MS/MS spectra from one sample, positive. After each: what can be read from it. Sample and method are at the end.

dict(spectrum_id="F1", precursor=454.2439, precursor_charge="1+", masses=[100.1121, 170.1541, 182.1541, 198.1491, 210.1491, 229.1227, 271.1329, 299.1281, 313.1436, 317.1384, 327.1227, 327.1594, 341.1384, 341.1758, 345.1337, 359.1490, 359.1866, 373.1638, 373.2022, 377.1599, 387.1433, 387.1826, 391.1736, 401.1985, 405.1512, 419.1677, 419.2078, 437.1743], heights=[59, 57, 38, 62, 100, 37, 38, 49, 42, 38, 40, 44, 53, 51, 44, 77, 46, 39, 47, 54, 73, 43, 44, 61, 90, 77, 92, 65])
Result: Composition C23H36NO8+; not identified further. RT = 7.5 min.
Peaks:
  419.2078 = C23H31O7+ (loss of H2O + NH3)
  377.1599 = C20H25O7+ (loss of C3H11NO)
  373.2022 = C22H29O5+ (loss of CH7NO3)
  373.1638 = C21H25O6+ (loss of C2H11NO2)
  359.1866 = C21H27O5+ (loss of C2H9NO3)
  359.1490 = C20H23O6+ (loss of C3H13NO2)
  341.1758 = C21H25O4+
  341.1384 = C20H21O5+
  327.1594 = C20H23O4+
  229.1227 = C15H17O2+
  210.1491 = C12H20NO2+
  198.1491 = C11H20NO2+
  182.1541 = C11H20NO+
  170.1541 = C10H20NO+

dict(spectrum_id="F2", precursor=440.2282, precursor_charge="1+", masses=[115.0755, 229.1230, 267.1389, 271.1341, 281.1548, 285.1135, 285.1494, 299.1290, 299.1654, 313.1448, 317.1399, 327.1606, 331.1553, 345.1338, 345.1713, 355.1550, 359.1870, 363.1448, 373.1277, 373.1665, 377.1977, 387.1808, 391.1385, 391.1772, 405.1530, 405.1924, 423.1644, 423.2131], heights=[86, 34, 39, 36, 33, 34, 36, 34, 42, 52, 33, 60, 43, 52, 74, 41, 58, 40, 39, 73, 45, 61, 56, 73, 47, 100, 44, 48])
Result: Likely formula C22H30O8 ([M+NH4]+, ion C22H34NO8+). RT = 7.5 min.
Peaks:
  405.1924 = C22H29O7+ (loss of H2O + NH3)
  387.1808 = C22H27O6+ (loss of 2 H2O + NH3)
  363.1448 = C19H23O7+ (loss of C3H11NO)
  355.1550 = C21H23O5+ (loss of CH11NO3)
  345.1338 = C19H21O6+ (loss of C3H13NO2)
  331.1553 = C19H23O5+
  327.1606 = C20H23O4+
  313.1448 = C19H21O4+
  299.1654 = C19H23O3+
  281.1548 = C19H21O2+
  229.1230 = C15H17O2+
  115.0755 = C6H11O2+

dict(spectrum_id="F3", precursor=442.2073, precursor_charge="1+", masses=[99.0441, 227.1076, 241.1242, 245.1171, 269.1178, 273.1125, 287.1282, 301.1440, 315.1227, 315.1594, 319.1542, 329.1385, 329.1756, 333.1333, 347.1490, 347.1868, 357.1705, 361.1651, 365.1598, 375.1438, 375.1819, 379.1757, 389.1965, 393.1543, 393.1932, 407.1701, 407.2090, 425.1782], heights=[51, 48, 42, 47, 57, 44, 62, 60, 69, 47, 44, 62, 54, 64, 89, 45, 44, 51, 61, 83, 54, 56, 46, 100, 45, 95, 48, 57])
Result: Likely formula C21H28O9 ([M+NH4]+, ion C21H32NO9+). RT = 7.5 min.
Peaks:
  407.1701 = C21H27O8+ (loss of H2O + NH3)
  393.1543 = C20H25O8+ (loss of CH7NO)
  379.1757 = C20H27O7+ (loss of CH5NO2)
  375.1438 = C20H23O7+ (loss of CH9NO2)
  365.1598 = C19H25O7+ (loss of C2H7NO2)
  361.1651 = C20H25O6+ (loss of CH7NO3)
  347.1868 = C20H27O5+ (loss of CH5NO4)
  347.1490 = C19H23O6+ (loss of C2H9NO3)
  333.1333 = C18H21O6+
  329.1756 = C20H25O4+
  329.1385 = C19H21O5+
  319.1542 = C18H23O5+
  315.1594 = C19H23O4+
  315.1227 = C18H19O5+
  301.1440 = C18H21O4+
  245.1171 = C15H17O3+
  227.1076 = C15H15O2+
  99.0441 = C5H7O2+

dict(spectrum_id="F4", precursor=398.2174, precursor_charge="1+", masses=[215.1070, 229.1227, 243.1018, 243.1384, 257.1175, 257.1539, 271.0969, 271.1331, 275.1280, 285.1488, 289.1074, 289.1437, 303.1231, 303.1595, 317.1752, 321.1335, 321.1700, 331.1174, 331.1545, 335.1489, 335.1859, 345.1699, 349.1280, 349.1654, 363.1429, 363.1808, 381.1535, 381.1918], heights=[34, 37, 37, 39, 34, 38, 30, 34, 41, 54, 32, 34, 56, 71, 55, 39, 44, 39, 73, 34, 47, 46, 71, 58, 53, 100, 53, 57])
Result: Likely formula C20H28O7 ([M+NH4]+, ion C20H32NO7+). RT = 7.5 min.
Peaks:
  381.1918 = C20H29O7+ (loss of NH3)
  363.1808 = C20H27O6+ (loss of H2O + NH3)
  349.1654 = C19H25O6+ (loss of CH7NO)
  345.1699 = C20H25O5+ (loss of 2 H2O + NH3)
  335.1859 = C19H27O5+ (loss of CH5NO2)
  335.1489 = C18H23O6+ (loss of C2H9NO)
  331.1545 = C19H23O5+ (loss of CH9NO2)
  321.1700 = C18H25O5+ (loss of C2H7NO2)
  321.1335 = C17H21O6+ (loss of C3H11NO)
  317.1752 = C19H25O4+ (loss of CH7NO3)
  303.1595 = C18H23O4+ (loss of C2H9NO3)
  303.1231 = C17H19O5+ (loss of C3H13NO2)
  289.1437 = C17H21O4+
  285.1488 = C18H21O3+
  271.1331 = C17H19O3+
  257.1539 = C17H21O2+
  215.1070 = C14H15O2+

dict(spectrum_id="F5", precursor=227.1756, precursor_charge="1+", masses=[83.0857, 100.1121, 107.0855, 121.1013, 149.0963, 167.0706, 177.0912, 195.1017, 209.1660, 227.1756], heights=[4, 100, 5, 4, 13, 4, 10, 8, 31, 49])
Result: Composition C12H23N2O2+; not identified further. RT = 7.5 min.
Peaks:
  227.1756 = C12H23N2O2+ (precursor)
  209.1660 = C12H21N2O+ (loss of H2O)
  149.0963 = C10H13O+ (loss of C2H10N2O)
  121.1013 = C9H13+
  107.0855 = C8H11+
  100.1121 = C6H14N+
  83.0857 = C6H11+

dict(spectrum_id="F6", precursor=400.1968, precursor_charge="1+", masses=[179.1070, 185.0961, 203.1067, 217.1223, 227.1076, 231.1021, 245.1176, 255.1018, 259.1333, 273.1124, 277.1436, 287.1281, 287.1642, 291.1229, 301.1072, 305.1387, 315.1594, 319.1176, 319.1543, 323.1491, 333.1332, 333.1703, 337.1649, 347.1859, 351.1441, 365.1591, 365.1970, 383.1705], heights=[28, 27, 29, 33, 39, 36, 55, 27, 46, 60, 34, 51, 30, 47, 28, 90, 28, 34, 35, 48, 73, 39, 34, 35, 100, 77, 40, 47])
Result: Likely formula C19H26O8 ([M+NH4]+, ion C19H30NO8+). RT = 7.5 min.
Peaks:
  383.1705 = C19H27O8+ (loss of NH3)
  365.1591 = C19H25O7+ (loss of H2O + NH3)
  351.1441 = C18H23O7+ (loss of CH7NO)
  337.1649 = C18H25O6+ (loss of CH5NO2)
  333.1332 = C18H21O6+ (loss of CH9NO2)
  323.1491 = C17H23O6+ (loss of C2H7NO2)
  319.1543 = C18H23O5+ (loss of CH7NO3)
  319.1176 = C17H19O6+ (loss of C2H11NO2)
  305.1387 = C17H21O5+ (loss of C2H9NO3)
  301.1072 = C17H17O5+ (loss of C2H13NO3)
  291.1229 = C16H19O5+
  287.1642 = C18H23O3+
  287.1281 = C17H19O4+
  277.1436 = C16H21O4+
  273.1124 = C16H17O4+
  259.1333 = C16H19O3+
  255.1018 = C16H15O3+
  217.1223 = C14H17O2+
  203.1067 = C13H15O2+
  185.0961 = C13H13O+
  179.1070 = C11H15O2+

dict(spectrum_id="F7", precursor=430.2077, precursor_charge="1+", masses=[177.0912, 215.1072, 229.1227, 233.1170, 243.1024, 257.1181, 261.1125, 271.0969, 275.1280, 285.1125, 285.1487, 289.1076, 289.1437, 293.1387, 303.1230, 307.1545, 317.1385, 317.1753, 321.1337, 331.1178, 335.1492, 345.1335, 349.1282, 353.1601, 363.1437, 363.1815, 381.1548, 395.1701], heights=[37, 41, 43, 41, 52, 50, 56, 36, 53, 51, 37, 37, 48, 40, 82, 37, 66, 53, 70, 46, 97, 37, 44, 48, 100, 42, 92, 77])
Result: Likely formula C20H28O9 ([M+NH4]+, ion C20H32NO9+). RT = 7.5 min.
Peaks:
  395.1701 = C20H27O8+ (loss of H2O + NH3)
  381.1548 = C19H25O8+ (loss of CH7NO)
  363.1437 = C19H23O7+ (loss of CH9NO2)
  353.1601 = C18H25O7+ (loss of C2H7NO2)
  349.1282 = C18H21O7+ (loss of C2H11NO2)
  345.1335 = C19H21O6+ (loss of CH11NO3)
  335.1492 = C18H23O6+ (loss of C2H9NO3)
  331.1178 = C18H19O6+ (loss of C2H13NO3)
  321.1337 = C17H21O6+
  317.1753 = C19H25O4+
  317.1385 = C18H21O5+
  307.1545 = C17H23O5+
  303.1230 = C17H19O5+
  293.1387 = C16H21O5+
  289.1437 = C17H21O4+
  285.1487 = C18H21O3+
  285.1125 = C17H17O4+
  233.1170 = C14H17O3+
  229.1227 = C15H17O2+
  215.1072 = C14H15O2+
  177.0912 = C11H13O2+

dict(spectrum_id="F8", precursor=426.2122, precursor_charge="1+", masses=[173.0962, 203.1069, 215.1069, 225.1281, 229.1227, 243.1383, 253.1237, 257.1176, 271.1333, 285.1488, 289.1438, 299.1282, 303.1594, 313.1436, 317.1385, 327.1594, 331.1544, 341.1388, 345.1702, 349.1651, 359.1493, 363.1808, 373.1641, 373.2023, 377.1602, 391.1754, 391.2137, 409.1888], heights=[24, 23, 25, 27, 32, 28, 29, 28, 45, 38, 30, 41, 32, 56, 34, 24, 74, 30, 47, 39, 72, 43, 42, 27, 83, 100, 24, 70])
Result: Likely formula C21H28O8 ([M+NH4]+, ion C21H32NO8+). RT = 7.5 min.
Peaks:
  391.1754 = C21H27O7+ (loss of H2O + NH3)
  377.1602 = C20H25O7+ (loss of CH7NO)
  373.1641 = C21H25O6+ (loss of 2 H2O + NH3)
  363.1808 = C20H27O6+ (loss of CH5NO2)
  359.1493 = C20H23O6+ (loss of CH9NO2)
  349.1651 = C19H25O6+ (loss of C2H7NO2)
  345.1702 = C20H25O5+ (loss of CH7NO3)
  341.1388 = C20H21O5+ (loss of CH11NO3)
  331.1544 = C19H23O5+ (loss of C2H9NO3)
  327.1594 = C20H23O4+ (loss of CH9NO4)
  317.1385 = C18H21O5+
  313.1436 = C19H21O4+
  303.1594 = C18H23O4+
  299.1282 = C18H19O4+
  289.1438 = C17H21O4+
  285.1488 = C18H21O3+
  243.1383 = C16H19O2+
  229.1227 = C15H17O2+
  225.1281 = C16H17O+
  215.1069 = C14H15O2+
  203.1069 = C13H15O2+
  173.0962 = C12H13O+

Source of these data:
Source given for the study: environmental samples
MS platform: Q Exactive
Study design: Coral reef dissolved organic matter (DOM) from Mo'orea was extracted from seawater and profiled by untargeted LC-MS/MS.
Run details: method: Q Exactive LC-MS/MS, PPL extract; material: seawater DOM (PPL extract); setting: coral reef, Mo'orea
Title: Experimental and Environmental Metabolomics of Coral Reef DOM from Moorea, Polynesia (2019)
